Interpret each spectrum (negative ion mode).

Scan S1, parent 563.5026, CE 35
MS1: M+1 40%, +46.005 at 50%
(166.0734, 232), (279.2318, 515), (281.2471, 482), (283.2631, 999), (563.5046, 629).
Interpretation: Ion formula C36H67O4-; adduct and structure open. Likely class: Fatty Acyls. Retention 8.3 min.
Assigned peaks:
  563.5046: C36H67O4- (precursor)
  283.2631: C18H35O2-
  281.2471: C18H33O2-
  279.2318: C18H31O2-

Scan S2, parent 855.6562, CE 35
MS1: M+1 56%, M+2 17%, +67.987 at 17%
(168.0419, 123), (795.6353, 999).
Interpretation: Ion C48H92N2O8P-, likely [M+HCOO]- of C47H91N2O6P; structure open. Likely class: Sphingolipids. Retention 8.4 min.
Assigned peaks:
  795.6353: C46H88N2O6P- (C2H4O2 lost)
  168.0419: C4H11NO4P-

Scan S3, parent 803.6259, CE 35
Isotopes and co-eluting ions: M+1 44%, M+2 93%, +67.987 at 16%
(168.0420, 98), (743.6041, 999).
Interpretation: SM 38:1;O2, C43H87N2O6P, [M+HCOO]-; sphingomyelin by its class-specific fragments. Retention 8.4 min.
Assigned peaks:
  743.6041: C42H84N2O6P- (C2H4O2 lost)
  168.0420: C4H11NO4P-

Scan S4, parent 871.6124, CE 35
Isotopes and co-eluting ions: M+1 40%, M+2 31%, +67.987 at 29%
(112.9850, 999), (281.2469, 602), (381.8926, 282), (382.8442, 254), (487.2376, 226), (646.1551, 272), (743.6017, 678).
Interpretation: Ion formula C45H89N2NaO10P-; adduct and structure open. Another ion of the same compound would help confirm this. Retention 8.4 min.
Assigned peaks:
  112.9850: C2H2NaO4-

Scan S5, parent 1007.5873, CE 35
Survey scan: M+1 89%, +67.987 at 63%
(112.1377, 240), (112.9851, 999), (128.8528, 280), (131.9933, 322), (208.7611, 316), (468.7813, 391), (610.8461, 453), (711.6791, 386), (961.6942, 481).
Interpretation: Unassigned. Retention 8.3 min.

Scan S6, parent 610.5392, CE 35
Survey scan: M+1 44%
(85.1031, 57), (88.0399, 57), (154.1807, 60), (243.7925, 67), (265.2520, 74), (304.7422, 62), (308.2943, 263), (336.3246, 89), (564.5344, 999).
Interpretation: Ion formula C37H72NO5-; adduct and structure open. Likely class: Sphingolipids. Retention 8.7 min.
Assigned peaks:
  564.5344: C36H70NO3- (CH2O2 lost)
  336.3246: C22H42NO-
  308.2943: C20H38NO-
  265.2520: C18H33O-
  88.0399: C3H6NO2-
  85.1031: C6H13-

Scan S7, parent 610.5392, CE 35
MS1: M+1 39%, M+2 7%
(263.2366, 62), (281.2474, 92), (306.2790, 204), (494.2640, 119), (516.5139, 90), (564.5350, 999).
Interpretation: Ion formula C37H72NO5-; adduct and structure open. Likely class: Sphingolipids. Retention 8.3 min.
Assigned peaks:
  564.5350: C36H70NO3- (CH2O2 lost)
  516.5139: C35H66NO- (C2H6O4 lost)
  306.2790: C20H36NO-
  281.2474: C18H33O2-
  263.2366: C18H31O-

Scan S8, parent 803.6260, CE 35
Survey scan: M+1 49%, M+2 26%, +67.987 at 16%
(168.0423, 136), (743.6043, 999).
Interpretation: Lipid SM 38:1;O2 (C43H87N2O6P, [M+HCOO]-); chains and positions are not fixed. Retention 8.3 min.
Assigned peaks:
  743.6043: C42H84N2O6P- (C2H4O2 lost)
  168.0423: C4H11NO4P-

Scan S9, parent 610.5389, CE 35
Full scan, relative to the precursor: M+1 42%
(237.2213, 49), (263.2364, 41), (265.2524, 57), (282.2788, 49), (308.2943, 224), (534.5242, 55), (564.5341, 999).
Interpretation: Ion formula C37H72NO5-; adduct and structure open. Retention 8.6 min.
Assigned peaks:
  564.5341: C36H70NO3- (CH2O2 lost)
  534.5242: C35H68NO2- (C2H4O3 lost)
  308.2943: C20H38NO-
  282.2788: C18H36NO-
  265.2524: C18H33O-
  263.2364: C18H31O-
  237.2213: C16H29O-

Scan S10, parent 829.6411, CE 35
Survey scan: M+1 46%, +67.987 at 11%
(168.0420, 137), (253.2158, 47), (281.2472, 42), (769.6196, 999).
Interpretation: SM 40:2;O2, C45H89N2O6P, [M+HCOO]-; sphingomyelin by its class-specific fragments. Sum composition; the individual chains are not resolved. Retention 8.5 min.
Assigned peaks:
  769.6196: C44H86N2O6P- (C2H4O2 lost)
  281.2472: C18H33O2-
  253.2158: C16H29O2-
  168.0420: C4H11NO4P-

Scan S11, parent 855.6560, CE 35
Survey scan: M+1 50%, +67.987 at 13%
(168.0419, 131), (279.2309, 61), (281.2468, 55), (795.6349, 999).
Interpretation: sphingomyelin; SM 42:3;O2; C47H91N2O6P; [M+HCOO]-. Only the total of carbons and double bonds is known. Retention 8.5 min.
Assigned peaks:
  795.6349: C46H88N2O6P- (C2H4O2 lost)
  281.2468: C18H33O2-
  279.2309: C18H31O2-
  168.0419: C4H11NO4P-

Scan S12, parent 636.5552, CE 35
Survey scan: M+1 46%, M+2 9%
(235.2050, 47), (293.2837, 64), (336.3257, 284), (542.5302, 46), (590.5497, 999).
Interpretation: Ion formula C39H74NO5-; adduct and structure open. Likely class: Fatty Acyls. Retention 8.6 min.
Assigned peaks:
  590.5497: C38H72NO3- (CH2O2 lost)
  542.5302: C37H68NO- (C2H6O4 lost)
  336.3257: C22H42NO-
  293.2837: C20H37O-
  235.2050: C16H27O-

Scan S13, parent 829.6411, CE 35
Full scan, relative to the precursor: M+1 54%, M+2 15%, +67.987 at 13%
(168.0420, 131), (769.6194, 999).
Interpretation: Lipid SM 40:2;O2 (C45H89N2O6P, [M+HCOO]-); chains and positions are not fixed. Retention 8.3 min.
Assigned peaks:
  769.6194: C44H86N2O6P- (C2H4O2 lost)
  168.0420: C4H11NO4P-

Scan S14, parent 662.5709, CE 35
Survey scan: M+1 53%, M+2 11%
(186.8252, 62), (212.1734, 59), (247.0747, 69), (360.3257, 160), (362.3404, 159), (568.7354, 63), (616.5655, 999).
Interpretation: Ion formula C41H76NO5-; adduct and structure open. Retention 8.6 min.
Assigned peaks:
  616.5655: C40H74NO3- (CH2O2 lost)
  362.3404: C24H44NO-
  360.3257: C24H42NO-

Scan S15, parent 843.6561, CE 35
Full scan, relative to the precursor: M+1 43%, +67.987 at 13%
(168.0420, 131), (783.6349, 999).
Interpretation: SM 41:2;O2, C46H91N2O6P, [M+HCOO]-; sphingomyelin by its class-specific fragments. Retention 8.7 min.
Assigned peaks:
  783.6349: C45H88N2O6P- (C2H4O2 lost)
  168.0420: C4H11NO4P-

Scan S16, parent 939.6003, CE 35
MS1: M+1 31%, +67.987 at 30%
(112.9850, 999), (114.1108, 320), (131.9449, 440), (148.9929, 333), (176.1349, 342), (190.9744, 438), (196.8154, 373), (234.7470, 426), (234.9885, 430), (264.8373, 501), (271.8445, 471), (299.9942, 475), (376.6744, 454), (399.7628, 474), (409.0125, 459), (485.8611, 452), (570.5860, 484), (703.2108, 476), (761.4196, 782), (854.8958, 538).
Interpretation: Unassigned. Retention 8.3 min.

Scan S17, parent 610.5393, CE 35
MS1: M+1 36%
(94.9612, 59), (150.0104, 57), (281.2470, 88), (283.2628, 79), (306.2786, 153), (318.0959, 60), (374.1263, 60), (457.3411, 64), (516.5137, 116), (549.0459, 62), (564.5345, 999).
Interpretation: Ion formula C37H72NO5-; adduct and structure open. Likely class: Sphingolipids. Retention 8.4 min.
Assigned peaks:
  564.5345: C36H70NO3- (CH2O2 lost)
  516.5137: C35H66NO- (C2H6O4 lost)
  306.2786: C20H36NO-
  283.2628: C18H35O2-
  281.2470: C18H33O2-

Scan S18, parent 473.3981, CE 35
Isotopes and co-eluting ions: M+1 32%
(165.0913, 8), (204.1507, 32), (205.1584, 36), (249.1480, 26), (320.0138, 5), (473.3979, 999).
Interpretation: Ion C31H53O3-, likely [M-H]- of C31H54O3; structure open. Likely class: Benzene and substituted derivatives. Retention 8.3 min.
Assigned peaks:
  473.3979: C31H53O3- (precursor)
  249.1480: C15H21O3-
  205.1584: C14H21O-
  165.0913: C10H13O2-
Ranked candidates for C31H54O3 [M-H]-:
  hexadecyl 3,5-ditert-butyl-4-hydroxybenzoate, CCCCCCCCCCCCCCCCOC(=O)c1cc(C(C)(C)C)c(O)c(C(C)(C)C)c1 46%
  hexadecyl 3,5-dibutyl-4-hydroxybenzoate, CCCCCCCCCCCCCCCCOC(=O)c1cc(CCCC)c(O)c(CCCC)c1 12%
  hexadecyl 4-hydroxy-3,5-bis(2-methylpropyl)benzoate, CCCCCCCCCCCCCCCCOC(=O)c1cc(CC(C)C)c(O)c(CC(C)C)c1 4%
  something else 38%

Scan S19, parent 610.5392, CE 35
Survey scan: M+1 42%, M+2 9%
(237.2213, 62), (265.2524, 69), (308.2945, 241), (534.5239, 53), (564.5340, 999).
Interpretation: Ion formula C37H72NO5-; adduct and structure open. Likely class: Sphingolipids. Retention 8.5 min.
Assigned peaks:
  564.5340: C36H70NO3- (CH2O2 lost)
  534.5239: C35H68NO2- (C2H4O3 lost)
  308.2945: C20H38NO-
  265.2524: C18H33O-
  237.2213: C16H29O-

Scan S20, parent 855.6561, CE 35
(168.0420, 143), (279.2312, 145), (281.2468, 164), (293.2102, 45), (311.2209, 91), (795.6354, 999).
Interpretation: Ion C48H92N2O8P-, likely [M+HCOO]- of C47H91N2O6P; structure open. Retention 8.6 min.
Assigned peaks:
  795.6354: C46H88N2O6P- (C2H4O2 lost)
  311.2209: C18H31O4-
  293.2102: C18H29O3-
  281.2468: C18H33O2-
  279.2312: C18H31O2-
  168.0420: C4H11NO4P-

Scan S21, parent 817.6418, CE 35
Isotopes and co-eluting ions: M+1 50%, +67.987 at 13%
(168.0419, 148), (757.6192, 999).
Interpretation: SM 39:1;O2, C44H89N2O6P, [M+HCOO]-; sphingomyelin by its class-specific fragments. Retention 8.6 min.
Assigned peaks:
  757.6192: C43H86N2O6P- (C2H4O2 lost)
  168.0419: C4H11NO4P-

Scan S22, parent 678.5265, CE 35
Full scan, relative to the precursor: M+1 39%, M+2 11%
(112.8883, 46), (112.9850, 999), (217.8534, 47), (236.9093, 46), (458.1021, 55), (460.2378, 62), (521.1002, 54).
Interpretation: Ion formula C38H73NNaO7-; adduct and structure open. Another ion of the same compound would help confirm this. Retention 8.6 min.
Assigned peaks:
  112.9850: C2H2NaO4-

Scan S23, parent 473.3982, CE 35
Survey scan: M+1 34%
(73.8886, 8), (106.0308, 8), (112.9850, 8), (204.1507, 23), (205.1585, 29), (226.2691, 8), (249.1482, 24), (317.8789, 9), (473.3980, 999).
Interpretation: Ion C31H53O3-, likely [M-H]- of C31H54O3; structure open. Likely class: Benzene and substituted derivatives. Retention 8.4 min.
Assigned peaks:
  473.3980: C31H53O3- (precursor)
  249.1482: C15H21O3-
  205.1585: C14H21O-
Ranked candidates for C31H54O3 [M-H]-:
  hexadecyl 3,5-ditert-butyl-4-hydroxybenzoate, CCCCCCCCCCCCCCCCOC(=O)c1cc(C(C)(C)C)c(O)c(C(C)(C)C)c1 31%
  something else 69%

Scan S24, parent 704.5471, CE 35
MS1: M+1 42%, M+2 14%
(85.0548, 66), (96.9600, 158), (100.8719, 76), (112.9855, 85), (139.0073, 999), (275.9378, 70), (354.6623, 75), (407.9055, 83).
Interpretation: No confident match or formula. Retention 8.6 min.

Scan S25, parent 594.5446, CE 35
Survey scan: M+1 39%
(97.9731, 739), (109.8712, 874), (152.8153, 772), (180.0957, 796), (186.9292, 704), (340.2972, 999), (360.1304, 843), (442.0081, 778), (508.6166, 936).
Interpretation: No annotation. Retention 8.6 min.

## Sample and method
Sample origin: Homo sapiens
MS platform: Obitrap ID-X Tribrid
Clinical group: deceased body donor
Time: 872 days post-mortem
Material: tibial bone
Decomposition stage: Skeletonised
Method: HILIC, negative ESI, metabolomics
Project: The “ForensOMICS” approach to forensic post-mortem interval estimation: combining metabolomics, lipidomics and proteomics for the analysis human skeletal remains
